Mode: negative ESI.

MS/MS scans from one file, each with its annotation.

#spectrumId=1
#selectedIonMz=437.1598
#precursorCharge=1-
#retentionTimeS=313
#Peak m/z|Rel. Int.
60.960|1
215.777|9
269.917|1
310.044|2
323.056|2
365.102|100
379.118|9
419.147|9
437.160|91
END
Ion C25H25O7-, likely [M-H]- of C25H26O7; structure open. Likely class: Isoflavonoids.
Chance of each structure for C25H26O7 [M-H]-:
- CC(C)=CCc1c2c(c3occ(-c4ccc(O)c(O)c4)c(=O)c3c1O)CC(O)C(C)(C)O2 (18%)
- millewanin G, C=C(C)C(O)Cc1c(O)c(CC=C(C)C)c2occ(-c3ccc(O)c(O)c3)c(=O)c2c1O (3%)
- something else (79%)
Peaks:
- 437.160 = precursor
- 419.147 = C25H23O6-
- 379.118 = C22H19O6-
- 365.102 = C21H17O6-

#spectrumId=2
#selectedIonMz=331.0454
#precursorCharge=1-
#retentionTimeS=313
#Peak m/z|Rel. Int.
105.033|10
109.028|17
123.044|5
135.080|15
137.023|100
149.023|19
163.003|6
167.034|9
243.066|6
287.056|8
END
Ion C16H11O8-, likely [M-H]- of C16H12O8; structure open.
Chance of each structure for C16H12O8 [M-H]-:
- Cc1cc(O)c(O)c2c1C(=O)Oc1cc(O)c(C(=O)O)c(C)c1O2 (in silico) (19%)
- something else (81%)
Peaks:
- 287.056 = C15H11O6-
- 243.066 = C14H11O4-
- 167.034 = C8H7O4-
- 149.023 = C8H5O3-
- 137.023 = C7H5O3-
- 109.028 = C6H5O2-
- 105.033 = C7H5O-

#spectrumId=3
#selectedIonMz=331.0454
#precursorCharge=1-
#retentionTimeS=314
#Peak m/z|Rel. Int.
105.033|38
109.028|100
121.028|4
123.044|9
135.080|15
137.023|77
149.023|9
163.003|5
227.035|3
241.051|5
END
Ion C16H11O8-, likely [M-H]- of C16H12O8; structure open.
Chance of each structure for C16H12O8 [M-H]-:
- Cc1cc(O)c(O)c2c1C(=O)Oc1cc(O)c(C(=O)O)c(C)c1O2 (in silico) (9%)
- Cc1cc(O)c(C(=O)c2c(O)cc(O)cc2C(=O)C(=O)O)c(O)c1 (in silico) (4%)
- something else (87%)
Peaks:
- 241.051 = C14H9O4-
- 149.023 = C8H5O3-
- 137.023 = C7H5O3-
- 109.028 = C6H5O2-
- 105.033 = C7H5O-

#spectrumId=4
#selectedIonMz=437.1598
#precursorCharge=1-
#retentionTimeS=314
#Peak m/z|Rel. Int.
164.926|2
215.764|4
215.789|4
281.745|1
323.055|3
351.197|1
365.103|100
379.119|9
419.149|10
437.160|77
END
Ion C25H25O7-, likely [M-H]- of C25H26O7; structure open. Likely class: Isoflavonoids.
Chance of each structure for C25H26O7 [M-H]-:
- CC(C)=CCc1c2c(c3occ(-c4ccc(O)c(O)c4)c(=O)c3c1O)CC(O)C(C)(C)O2 (18%)
- millewanin G, C=C(C)C(O)Cc1c(O)c(CC=C(C)C)c2occ(-c3ccc(O)c(O)c3)c(=O)c2c1O (3%)
- something else (79%)
Peaks:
- 437.160 = precursor
- 419.149 = C25H23O6-
- 365.103 = C21H17O6-

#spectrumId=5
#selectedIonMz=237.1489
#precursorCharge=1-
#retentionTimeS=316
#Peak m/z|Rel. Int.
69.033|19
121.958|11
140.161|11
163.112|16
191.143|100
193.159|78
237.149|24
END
Composition C14H21O3-; not identified further.
Peaks:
- 237.149 = precursor
- 193.159 = C13H21O-
- 191.143 = C13H19O-
- 163.112 = C11H15O-

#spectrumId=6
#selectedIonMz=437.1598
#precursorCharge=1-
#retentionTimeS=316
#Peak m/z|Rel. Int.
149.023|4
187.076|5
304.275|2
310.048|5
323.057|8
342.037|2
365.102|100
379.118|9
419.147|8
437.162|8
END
Ion C25H25O7-, likely [M-H]- of C25H26O7; structure open.
Chance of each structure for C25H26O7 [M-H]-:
- CC(C)=CCc1c2c(c3occ(-c4ccc(O)c(O)c4)c(=O)c3c1O)CC(O)C(C)(C)O2 (18%)
- millewanin G, C=C(C)C(O)Cc1c(O)c(CC=C(C)C)c2occ(-c3ccc(O)c(O)c3)c(=O)c2c1O (3%)
- something else (79%)
Peaks:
- 437.162 = precursor
- 419.147 = C25H23O6-
- 379.118 = C22H19O6-
- 365.102 = C21H17O6-
- 187.076 = C12H11O2-

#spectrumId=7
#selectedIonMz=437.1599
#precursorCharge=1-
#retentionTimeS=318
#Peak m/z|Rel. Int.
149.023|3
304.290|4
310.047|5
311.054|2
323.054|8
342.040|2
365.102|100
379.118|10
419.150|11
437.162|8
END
Ion C25H25O7-, likely [M-H]- of C25H26O7; structure open. Likely class: Isoflavonoids.
Chance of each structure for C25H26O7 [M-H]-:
- CC(C)=CCc1c2c(c3occ(-c4ccc(O)c(O)c4)c(=O)c3c1O)CC(O)C(C)(C)O2 (18%)
- millewanin G, C=C(C)C(O)Cc1c(O)c(CC=C(C)C)c2occ(-c3ccc(O)c(O)c3)c(=O)c2c1O (3%)
- something else (79%)
Peaks:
- 437.162 = precursor
- 419.150 = C25H23O6-
- 379.118 = C22H19O6-
- 365.102 = C21H17O6-
- 323.054 = C18H11O6-

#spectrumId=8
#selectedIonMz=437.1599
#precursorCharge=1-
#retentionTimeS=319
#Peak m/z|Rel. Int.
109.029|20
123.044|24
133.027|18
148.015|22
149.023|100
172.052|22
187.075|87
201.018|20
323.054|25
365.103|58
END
Ion C25H25O7-, likely [M-H]- of C25H26O7; structure open. Likely class: Isoflavonoids.
Peaks:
- 365.103 = C21H17O6-
- 323.054 = C18H11O6-
- 187.075 = C12H11O2-
- 172.052 = C11H8O2-•
- 149.023 = C8H5O3-
- 123.044 = C7H7O2-
- 109.029 = C6H5O2-

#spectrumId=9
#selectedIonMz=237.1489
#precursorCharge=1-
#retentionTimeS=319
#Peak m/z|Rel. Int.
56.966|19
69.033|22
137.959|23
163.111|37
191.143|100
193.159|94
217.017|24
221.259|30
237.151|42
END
Composition C14H21O3-; not identified further.
Peaks:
- 237.151 = precursor
- 193.159 = C13H21O-
- 191.143 = C13H19O-
- 69.033 = C4H5O-

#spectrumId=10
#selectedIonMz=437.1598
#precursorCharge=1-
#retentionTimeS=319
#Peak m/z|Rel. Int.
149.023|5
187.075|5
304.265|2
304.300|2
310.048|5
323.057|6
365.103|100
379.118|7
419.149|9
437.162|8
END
Ion C25H25O7-, likely [M-H]- of C25H26O7; structure open. Likely class: Isoflavonoids.
Chance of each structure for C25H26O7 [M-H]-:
- CC(C)=CCc1c2c(c3occ(-c4ccc(O)c(O)c4)c(=O)c3c1O)CC(O)C(C)(C)O2 (18%)
- millewanin G, C=C(C)C(O)Cc1c(O)c(CC=C(C)C)c2occ(-c3ccc(O)c(O)c3)c(=O)c2c1O (3%)
- something else (79%)
Peaks:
- 437.162 = precursor
- 419.149 = C25H23O6-
- 379.118 = C22H19O6-
- 365.103 = C21H17O6-
- 187.075 = C12H11O2-
- 149.023 = C8H5O3-

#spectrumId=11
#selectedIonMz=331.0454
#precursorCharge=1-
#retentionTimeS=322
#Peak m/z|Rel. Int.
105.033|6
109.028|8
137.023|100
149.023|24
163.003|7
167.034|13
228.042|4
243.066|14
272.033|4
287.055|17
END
Ion C16H11O8-, likely [M-H]- of C16H12O8; structure open.
Chance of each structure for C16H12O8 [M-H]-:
- Cc1cc(O)c(O)c2c1C(=O)Oc1cc(O)c(C(=O)O)c(C)c1O2 (in silico) (19%)
- something else (81%)
Peaks:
- 287.055 = C15H11O6-
- 243.066 = C14H11O4-
- 167.034 = C8H7O4-
- 149.023 = C8H5O3-
- 137.023 = C7H5O3-
- 109.028 = C6H5O2-
- 105.033 = C7H5O-

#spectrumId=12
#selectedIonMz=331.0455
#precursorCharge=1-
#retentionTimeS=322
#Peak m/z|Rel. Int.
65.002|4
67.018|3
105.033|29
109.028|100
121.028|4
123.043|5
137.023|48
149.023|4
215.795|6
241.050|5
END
Ion C16H11O8-, likely [M-H]- of C16H12O8; structure open.
Chance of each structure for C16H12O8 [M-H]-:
- Cc1cc(O)c(O)c2c1C(=O)Oc1cc(O)c(C(=O)O)c(C)c1O2 (in silico) (9%)
- Cc1cc(O)c(C(=O)c2c(O)cc(O)cc2C(=O)C(=O)O)c(O)c1 (in silico) (4%)
- something else (87%)
Peaks:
- 241.050 = C14H9O4-
- 137.023 = C7H5O3-
- 109.028 = C6H5O2-
- 105.033 = C7H5O-

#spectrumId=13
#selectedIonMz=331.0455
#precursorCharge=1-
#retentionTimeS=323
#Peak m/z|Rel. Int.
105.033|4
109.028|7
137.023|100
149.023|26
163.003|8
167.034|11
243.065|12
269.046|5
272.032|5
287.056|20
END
Ion C16H11O8-, likely [M-H]- of C16H12O8; structure open.
Chance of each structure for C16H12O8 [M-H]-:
- Cc1cc(O)c(O)c2c1C(=O)Oc1cc(O)c(C(=O)O)c(C)c1O2 (in silico) (19%)
- something else (81%)
Peaks:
- 287.056 = C15H11O6-
- 269.046 = C15H9O5-
- 243.065 = C14H11O4-
- 167.034 = C8H7O4-
- 149.023 = C8H5O3-
- 137.023 = C7H5O3-
- 109.028 = C6H5O2-
- 105.033 = C7H5O-

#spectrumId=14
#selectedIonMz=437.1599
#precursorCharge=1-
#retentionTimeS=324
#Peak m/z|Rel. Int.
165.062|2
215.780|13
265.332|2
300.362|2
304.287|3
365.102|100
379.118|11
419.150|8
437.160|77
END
Ion C25H25O7-, likely [M-H]- of C25H26O7; structure open.
Chance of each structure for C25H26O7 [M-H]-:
- CC(C)=CCc1c2c(c3occ(-c4ccc(O)c(O)c4)c(=O)c3c1O)CC(O)C(C)(C)O2 (18%)
- millewanin G, C=C(C)C(O)Cc1c(O)c(CC=C(C)C)c2occ(-c3ccc(O)c(O)c3)c(=O)c2c1O (3%)
- something else (79%)
Peaks:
- 437.160 = precursor
- 419.150 = C25H23O6-
- 379.118 = C22H19O6-
- 365.102 = C21H17O6-

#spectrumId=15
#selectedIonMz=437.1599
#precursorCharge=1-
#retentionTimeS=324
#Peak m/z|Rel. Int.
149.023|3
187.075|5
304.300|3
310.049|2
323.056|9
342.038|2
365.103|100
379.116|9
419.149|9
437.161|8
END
Ion C25H25O7-, likely [M-H]- of C25H26O7; structure open. Likely class: Isoflavonoids.
Chance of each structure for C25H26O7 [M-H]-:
- CC(C)=CCc1c2c(c3occ(-c4ccc(O)c(O)c4)c(=O)c3c1O)CC(O)C(C)(C)O2 (18%)
- millewanin G, C=C(C)C(O)Cc1c(O)c(CC=C(C)C)c2occ(-c3ccc(O)c(O)c3)c(=O)c2c1O (3%)
- something else (79%)
Peaks:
- 437.161 = precursor
- 419.149 = C25H23O6-
- 379.116 = C22H19O6-
- 365.103 = C21H17O6-
- 323.056 = C18H11O6-
- 187.075 = C12H11O2-

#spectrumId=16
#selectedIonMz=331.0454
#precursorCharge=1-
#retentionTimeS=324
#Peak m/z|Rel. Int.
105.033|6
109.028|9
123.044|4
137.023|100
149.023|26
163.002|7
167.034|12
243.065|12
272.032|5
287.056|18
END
Ion C16H11O8-, likely [M-H]- of C16H12O8; structure open.
Chance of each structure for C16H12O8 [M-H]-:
- Cc1cc(O)c(O)c2c1C(=O)Oc1cc(O)c(C(=O)O)c(C)c1O2 (in silico) (19%)
- something else (81%)
Peaks:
- 287.056 = C15H11O6-
- 243.065 = C14H11O4-
- 167.034 = C8H7O4-
- 149.023 = C8H5O3-
- 137.023 = C7H5O3-
- 109.028 = C6H5O2-
- 105.033 = C7H5O-

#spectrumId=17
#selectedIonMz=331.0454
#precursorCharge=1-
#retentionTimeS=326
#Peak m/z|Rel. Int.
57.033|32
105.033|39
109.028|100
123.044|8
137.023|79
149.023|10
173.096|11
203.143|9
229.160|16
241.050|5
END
Ion C16H11O8-, likely [M-H]- of C16H12O8; structure open.
Chance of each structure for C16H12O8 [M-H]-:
- Cc1cc(O)c(O)c2c1C(=O)Oc1cc(O)c(C(=O)O)c(C)c1O2 (in silico) (12%)
- something else (88%)
Peaks:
- 241.050 = C14H9O4-
- 149.023 = C8H5O3-
- 137.023 = C7H5O3-
- 109.028 = C6H5O2-
- 105.033 = C7H5O-

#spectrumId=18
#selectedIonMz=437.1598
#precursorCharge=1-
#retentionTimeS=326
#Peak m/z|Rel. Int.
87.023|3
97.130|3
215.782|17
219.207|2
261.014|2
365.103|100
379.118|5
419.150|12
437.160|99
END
Ion C25H25O7-, likely [M-H]- of C25H26O7; structure open. Likely class: Isoflavonoids.
Chance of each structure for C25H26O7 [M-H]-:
- CC(C)=CCc1c2c(c3occ(-c4ccc(O)c(O)c4)c(=O)c3c1O)CC(O)C(C)(C)O2 (18%)
- millewanin G, C=C(C)C(O)Cc1c(O)c(CC=C(C)C)c2occ(-c3ccc(O)c(O)c3)c(=O)c2c1O (3%)
- something else (79%)
Peaks:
- 437.160 = precursor
- 419.150 = C25H23O6-
- 379.118 = C22H19O6-
- 365.103 = C21H17O6-

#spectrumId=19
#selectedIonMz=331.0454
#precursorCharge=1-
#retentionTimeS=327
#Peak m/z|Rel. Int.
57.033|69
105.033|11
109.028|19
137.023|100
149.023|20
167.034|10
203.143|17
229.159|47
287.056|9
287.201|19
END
Ion C16H11O8-, likely [M-H]- of C16H12O8; structure open.
Chance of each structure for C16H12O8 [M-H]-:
- Cc1cc(O)c(O)c2c1C(=O)Oc1cc(O)c(C(=O)O)c(C)c1O2 (in silico) (12%)
- something else (88%)
Peaks:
- 287.056 = C15H11O6-
- 167.034 = C8H7O4-
- 149.023 = C8H5O3-
- 137.023 = C7H5O3-
- 109.028 = C6H5O2-
- 105.033 = C7H5O-

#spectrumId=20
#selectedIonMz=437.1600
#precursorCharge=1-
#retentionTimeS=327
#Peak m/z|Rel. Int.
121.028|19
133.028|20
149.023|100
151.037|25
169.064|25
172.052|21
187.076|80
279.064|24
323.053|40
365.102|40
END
Ion C25H25O7-, likely [M-H]- of C25H26O7; structure open. Likely class: Isoflavonoids.
Peaks:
- 365.102 = C21H17O6-
- 323.053 = C18H11O6-
- 279.064 = C17H11O4-
- 187.076 = C12H11O2-
- 172.052 = C11H8O2-•
- 169.064 = C12H9O-
- 149.023 = C8H5O3-
